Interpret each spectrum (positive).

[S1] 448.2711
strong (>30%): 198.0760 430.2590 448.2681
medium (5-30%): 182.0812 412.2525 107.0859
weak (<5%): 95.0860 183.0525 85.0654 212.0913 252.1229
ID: Fragment formulas: 430.2590 C25H36NO5+, 198.0760 C9H12NO4+, 182.0812 C9H12NO3+. The ion is C25H38NO6+. RT 309 s.

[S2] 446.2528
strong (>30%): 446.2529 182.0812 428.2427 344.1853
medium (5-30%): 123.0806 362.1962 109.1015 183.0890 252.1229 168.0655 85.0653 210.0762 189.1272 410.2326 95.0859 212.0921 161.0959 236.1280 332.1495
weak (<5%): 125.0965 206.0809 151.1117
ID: Fragments: 428.2427 C25H34NO5+, 182.0812 C9H12NO3+. Likely formula C25H35NO6 ([M+H]+, ion C25H36NO6+). RT 292 s.

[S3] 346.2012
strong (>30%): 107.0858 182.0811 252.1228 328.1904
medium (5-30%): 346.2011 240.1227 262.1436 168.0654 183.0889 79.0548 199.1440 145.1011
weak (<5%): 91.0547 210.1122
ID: The ion is C20H28NO4+. RT 298 s.

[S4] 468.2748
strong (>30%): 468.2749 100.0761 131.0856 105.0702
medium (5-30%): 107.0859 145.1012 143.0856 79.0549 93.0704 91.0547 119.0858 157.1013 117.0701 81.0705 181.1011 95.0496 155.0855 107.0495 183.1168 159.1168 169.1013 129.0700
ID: Peaks explained: 131.0856 C10H11+, 105.0702 C8H9+, 100.0761 C5H10NO+. The ion is C28H38NO5+. RT 303 s.
Chance of each structure for C28H39NO6 [M+H-H2O]+: Dracolactam B, CC1=CC=CC2OC(CC2O)C(O)C(O)C(C)C=CC=CC=CC(=O)NC(C)CC(O)C=CC=C1: 0.10; something else: 0.90

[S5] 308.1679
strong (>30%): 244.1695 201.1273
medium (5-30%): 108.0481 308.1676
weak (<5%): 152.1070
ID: Likely formula C17H25NO2S ([M+H]+, ion C17H26NO2S+). Class: Benzene and substituted derivatives. RT 311 s.

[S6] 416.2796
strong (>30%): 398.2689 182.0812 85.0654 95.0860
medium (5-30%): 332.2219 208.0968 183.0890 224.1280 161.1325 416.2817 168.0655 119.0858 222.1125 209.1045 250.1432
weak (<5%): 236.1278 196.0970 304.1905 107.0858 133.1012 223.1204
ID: Level 3: C25H37NO4 | [M+H]+ | Piericidin-A1-CD or isomer | CC=C(C)C(O)C(C)C=C(C)C=CCC(C)=CCc1[nH]c(OC)c(OC)c(=O)c1C. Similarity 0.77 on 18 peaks. RT 291 s.

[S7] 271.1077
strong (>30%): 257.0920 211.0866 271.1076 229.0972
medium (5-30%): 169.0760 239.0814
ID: Fragment formulas: 257.0920 C14H13N2O3+, 229.0972 C13H13N2O2+, 211.0866 C13H11N2O+, 169.0760 C11H9N2+. Likely formula C15H14N2O3 ([M+H]+, ion C15H15N2O3+). RT 300 s.
Chance of each structure for C15H14N2O3 [M+H]+: Sphecoline C, COC(=O)c1cc2c([nH]c3ccccc32)c(C(C)O)n1: 0.14; COC(=O)c1cc2c([nH]c3ccccc32)c(CCO)n1 (in silico): 0.04; something else: 0.82

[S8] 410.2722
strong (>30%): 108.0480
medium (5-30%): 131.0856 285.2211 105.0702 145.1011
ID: Fragments: 131.0856 C10H11+, 108.0480 C3H10NOS+. Likely formula C23H39NO3S ([M+H]+, ion C23H40NO3S+). RT 298 s.

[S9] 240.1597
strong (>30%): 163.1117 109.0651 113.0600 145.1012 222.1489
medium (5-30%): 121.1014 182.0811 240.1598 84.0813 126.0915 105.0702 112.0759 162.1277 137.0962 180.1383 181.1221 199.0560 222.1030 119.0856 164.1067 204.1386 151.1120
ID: Peaks explained: 163.1117 C11H15O+, 109.0651 C7H9O+. The ion is C13H22NO3+. RT 288 s.

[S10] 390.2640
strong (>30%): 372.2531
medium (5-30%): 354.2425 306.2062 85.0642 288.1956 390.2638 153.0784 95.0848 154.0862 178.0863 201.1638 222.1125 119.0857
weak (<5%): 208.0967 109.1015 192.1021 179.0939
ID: Main product ions: 372.2531 C23H34NO3+, 354.2425 C23H32NO2+. Likely formula C23H35NO4 ([M+H]+, ion C23H36NO4+). RT 306 s.

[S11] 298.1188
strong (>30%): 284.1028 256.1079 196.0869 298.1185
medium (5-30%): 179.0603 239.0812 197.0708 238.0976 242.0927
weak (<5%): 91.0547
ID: Fragments: 284.1028 C15H14N3O3+, 256.1079 C14H14N3O2+, 196.0869 C12H10N3+. Likely formula C16H15N3O3 ([M+H]+, ion C16H16N3O3+). RT 309 s.
Chance of each structure for C16H15N3O3 [M+H]+: COC(=O)c1cc2c([nH]c3ccccc32)c(CNC(C)=O)n1 (in silico): 0.16; COC(=O)c1cc2c([nH]c3ccc(NC(C)=O)cc32)c(C)n1: 0.10; COC(=O)c1cc(C#CCNC(C)=O)c2cccc(N)c2n1: 0.04; something else: 0.70

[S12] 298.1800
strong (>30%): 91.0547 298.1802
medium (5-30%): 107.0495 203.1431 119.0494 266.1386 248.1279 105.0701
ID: The ion is C19H24NO2+. RT 299 s.

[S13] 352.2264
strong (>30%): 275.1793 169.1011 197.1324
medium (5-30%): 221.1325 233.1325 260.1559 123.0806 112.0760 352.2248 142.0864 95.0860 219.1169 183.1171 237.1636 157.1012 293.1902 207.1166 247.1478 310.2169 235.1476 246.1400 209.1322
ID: The ion is C23H30NO2+. RT 318 s.

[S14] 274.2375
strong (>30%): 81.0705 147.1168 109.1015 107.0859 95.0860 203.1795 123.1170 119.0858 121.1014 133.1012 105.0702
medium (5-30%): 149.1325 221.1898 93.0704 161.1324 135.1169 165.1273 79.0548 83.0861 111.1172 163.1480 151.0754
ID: Peaks explained: 147.1168 C11H15+, 81.0705 C6H9+. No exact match. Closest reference: 2-(7-hydroxy-6-methyloctyl)-2H-furan-5-one, CC(O)C(C)CCCCCC1C=CC(=O)O1 ([M+NH4]+ 244.1907), shifted by +30.0470 (+C2H6). Likely C15H28O3, observed as [M+NH4]+. The formula is firmer than the structure. RT 310 s.

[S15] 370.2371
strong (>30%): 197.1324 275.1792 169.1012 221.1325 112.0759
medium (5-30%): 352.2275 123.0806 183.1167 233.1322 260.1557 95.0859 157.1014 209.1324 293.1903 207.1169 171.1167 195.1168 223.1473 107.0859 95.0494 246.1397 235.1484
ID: Likely formula C23H31NO3 ([M+H]+, ion C23H32NO3+). RT 290 s.

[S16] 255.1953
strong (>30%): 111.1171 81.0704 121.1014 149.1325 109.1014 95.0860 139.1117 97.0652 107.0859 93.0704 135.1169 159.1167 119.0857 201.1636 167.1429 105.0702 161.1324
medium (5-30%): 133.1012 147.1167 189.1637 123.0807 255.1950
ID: The ion is C15H27O3+. RT 319 s.

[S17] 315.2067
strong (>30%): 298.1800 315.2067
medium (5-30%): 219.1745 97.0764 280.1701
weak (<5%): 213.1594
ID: Likely formula C19H26N2O2 ([M+H]+, ion C19H27N2O2+). RT 309 s.

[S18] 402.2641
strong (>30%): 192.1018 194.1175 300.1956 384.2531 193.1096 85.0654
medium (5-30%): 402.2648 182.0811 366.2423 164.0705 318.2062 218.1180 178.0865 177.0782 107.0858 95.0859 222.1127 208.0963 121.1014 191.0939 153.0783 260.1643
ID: Likely formula C24H35NO4 ([M+H]+, ion C24H36NO4+). RT 305 s.
Chance of each structure for C24H35NO4 [M+H]+: Piericidin E1, CC=C(C)C(O)C(C)C=C(C)C=CCC1(C)OC1Cc1[nH]c(OC)cc(=O)c1C: 0.11; CC=C(C)C(O)C(C)C=C(C)C=CCC(C)=CCc1cc(=O)c(OC)c(OC)[nH]1: 0.08; CC=C(C)C(O)C(C)C=C(C)C=CC(O)C(C)=CCc1nc(OC)cc(O)c1C (in silico): 0.05; something else: 0.76

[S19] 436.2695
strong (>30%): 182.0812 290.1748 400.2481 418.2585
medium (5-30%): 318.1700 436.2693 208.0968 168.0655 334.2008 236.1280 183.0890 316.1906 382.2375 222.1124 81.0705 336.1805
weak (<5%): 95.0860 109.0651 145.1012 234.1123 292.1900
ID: Likely formula C24H37NO6 ([M+H]+, ion C24H38NO6+). Class: Prenol lipids. RT 317 s.

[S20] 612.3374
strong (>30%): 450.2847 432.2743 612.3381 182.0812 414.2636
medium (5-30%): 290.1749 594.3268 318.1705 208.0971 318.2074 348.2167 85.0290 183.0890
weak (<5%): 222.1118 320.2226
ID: Likely formula C31H49NO11 ([M+H]+, ion C31H50NO11+). RT 297 s.

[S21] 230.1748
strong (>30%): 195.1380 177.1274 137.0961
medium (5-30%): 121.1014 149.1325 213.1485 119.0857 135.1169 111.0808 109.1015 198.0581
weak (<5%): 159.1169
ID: Peaks explained: 213.1485 C12H21O3+, 195.1380 C12H19O2+, 177.1274 C12H17O+, 149.1325 C11H17+, 137.0961 C9H13O+, 121.1014 C9H13+. Likely formula C12H20O3 ([M+NH4]+, ion C12H24NO3+). Class: Lactones. RT 302 s.

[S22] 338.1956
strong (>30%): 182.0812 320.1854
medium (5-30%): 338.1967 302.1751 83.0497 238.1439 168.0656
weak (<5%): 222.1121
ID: Peaks explained: 320.1854 C18H26NO4+, 302.1751 C18H24NO3+, 182.0812 C9H12NO3+. Likely formula C18H27NO5 ([M+H]+, ion C18H28NO5+). RT 289 s.

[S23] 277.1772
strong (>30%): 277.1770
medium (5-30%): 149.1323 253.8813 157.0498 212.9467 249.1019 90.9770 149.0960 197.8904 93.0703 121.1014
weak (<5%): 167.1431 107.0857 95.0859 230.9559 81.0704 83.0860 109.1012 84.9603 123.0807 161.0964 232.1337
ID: The ion is C15H26NaO3+. This ion alone may not settle the call. RT 300 s.

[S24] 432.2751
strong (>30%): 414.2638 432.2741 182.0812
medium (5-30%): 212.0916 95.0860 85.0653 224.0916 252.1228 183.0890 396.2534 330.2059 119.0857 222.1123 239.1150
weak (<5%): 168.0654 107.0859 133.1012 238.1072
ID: Likely formula C25H37NO5 ([M+H]+, ion C25H38NO5+). RT 311 s.

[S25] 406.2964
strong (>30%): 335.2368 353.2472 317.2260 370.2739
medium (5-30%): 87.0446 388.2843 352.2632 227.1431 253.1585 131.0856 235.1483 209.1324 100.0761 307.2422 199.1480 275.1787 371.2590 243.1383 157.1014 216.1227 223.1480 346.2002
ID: The ion is C24H40NO4+. RT 306 s.

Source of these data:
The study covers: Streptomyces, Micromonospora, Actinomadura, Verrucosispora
Acquired on: Q Exactive
Study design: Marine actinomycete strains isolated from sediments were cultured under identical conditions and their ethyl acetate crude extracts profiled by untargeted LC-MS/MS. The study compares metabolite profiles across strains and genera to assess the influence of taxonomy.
Material: bacterial culture crude extract
Time: 7 days
Extract: ethyl acetate
Method: Q Exactive, C18, positive mode
Strain: PTE-034
Medium: medium A1
Title: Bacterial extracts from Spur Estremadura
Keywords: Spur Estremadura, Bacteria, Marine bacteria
